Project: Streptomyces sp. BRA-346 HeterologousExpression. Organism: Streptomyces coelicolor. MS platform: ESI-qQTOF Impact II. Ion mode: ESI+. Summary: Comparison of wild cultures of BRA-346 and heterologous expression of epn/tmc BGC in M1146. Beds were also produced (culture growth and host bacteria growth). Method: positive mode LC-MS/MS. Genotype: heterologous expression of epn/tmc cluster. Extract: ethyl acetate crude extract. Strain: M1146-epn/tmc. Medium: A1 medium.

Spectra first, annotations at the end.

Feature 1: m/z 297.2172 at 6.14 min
LARGE (over 25%)	279.207 [C16H27N2O2+ (loss of H2O)] 140.072 [C7H10NO2+ (loss of C9H19NO)] 123.118 [C9H15+ (loss of C7H14N2O3)] 84.081 [C5H10N+] 102.092 [C5H12NO+ (loss of C11H17NO2)] 209.165 [C12H21N2O+ (loss of C4H8O2)] 81.071 [C6H9+] 153.103 [C8H13N2O+ (loss of C8H16O2)]
MEDIUM (5 to 25%)	95.086 [C7H11+] 97.040 [C4H5N2O+] 71.049 [C4H7O+] 124.121 280.212 140.145 79.054 [C6H7+] 141.127 [C9H17O+ (loss of C7H12N2O2)] 108.082 [C7H10N+ (loss of C9H19NO3)] 112.076 [C6H10NO+ (loss of C10H19NO2)] 111.055 [C5H7N2O+ (loss of C11H22O2)] 87.055 [C3H7N2O+]
SMALL (up to 5%)	210.171 67.056 57.070 [C4H9+] 85.085 43.055 [C3H7+] 280.191 154.108 72.054
Feature 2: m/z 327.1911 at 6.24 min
LARGE (over 25%)	114.055 [C5H8NO2+] 152.107 [C9H14NO+ (loss of C7H13NO4)] 140.071 [C7H10NO2+ (loss of C9H17NO3)] 124.112 [C8H14N+] 309.180 [C16H25N2O4+ (loss of H2O)] 153.091 [C9H13O2+ (loss of C7H14N2O3)] 170.118 [C9H16NO2+ (loss of C7H11NO3)] 239.139 [C12H19N2O3+ (loss of C4H8O2)]
MEDIUM (5 to 25%)	158.081 [C7H12NO3+ (loss of C9H15NO2)] 183.077 [C8H11N2O3+ (loss of C8H16O2)] 96.045 [C5H6NO+] 155.082 [C7H11N2O2+ (loss of C9H16O3)] 130.087 [C6H12NO2+ (loss of C10H15NO3)] 86.060 [C4H8NO+] 253.117 [C12H17N2O4+ (loss of C4H10O)] 110.061 [C6H8NO+] 60.045 [C2H6NO+] 111.081 [C7H11O+] 144.138 [C8H18NO+ (loss of C8H9NO4)] 84.082 [C5H10N+] 95.049 [C6H7O+] 97.030 125.097 [C8H13O+] 138.056 [C7H8NO2+ (loss of C9H19NO3)] 221.128 [C12H17N2O2+ (loss of C4H10O3)]
SMALL (up to 5%)	122.061 [C7H8NO+] 123.080 135.080 141.074 108.081 112.076 201.087 107.085 71.049 283.202 88.040
Feature 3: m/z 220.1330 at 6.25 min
LARGE (over 25%)	178.122 [C11H16NO+ (loss of C2H2O)] 91.054 [C7H7+ (loss of C6H11NO2)] 161.096 [C11H13O+ (loss of C2H5NO)]
MEDIUM (5 to 25%)	143.086 [C11H11+ (loss of C2H7NO2)] 179.126 160.112 [C11H14N+ (loss of C2H4O2)] 128.062
SMALL (up to 5%)	117.070 [C9H9+ (loss of C4H9NO2)] 162.100 87.068

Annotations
1 (297.2172): Ion formula C16H29N2O3+; adduct and structure open. (p = 0.93)
2 (327.1911): Likely formula C16H26N2O5 ([M+H]+, ion C16H27N2O5+). (p = 0.85)
3 (220.1330): Likely formula C13H17NO2 ([M+H]+, ion C13H18NO2+). Likely class: Benzene and substituted derivatives.
Structure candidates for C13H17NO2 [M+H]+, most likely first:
N-(3-oxo-1-phenylpentan-2-yl)acetamide, CCC(=O)C(Cc1ccccc1)NC(C)=O 45%
N-(3-oxo-5-phenylpentan-2-yl)acetamide, CC(=O)NC(C)C(=O)CCc1ccccc1 4%
something else 51%
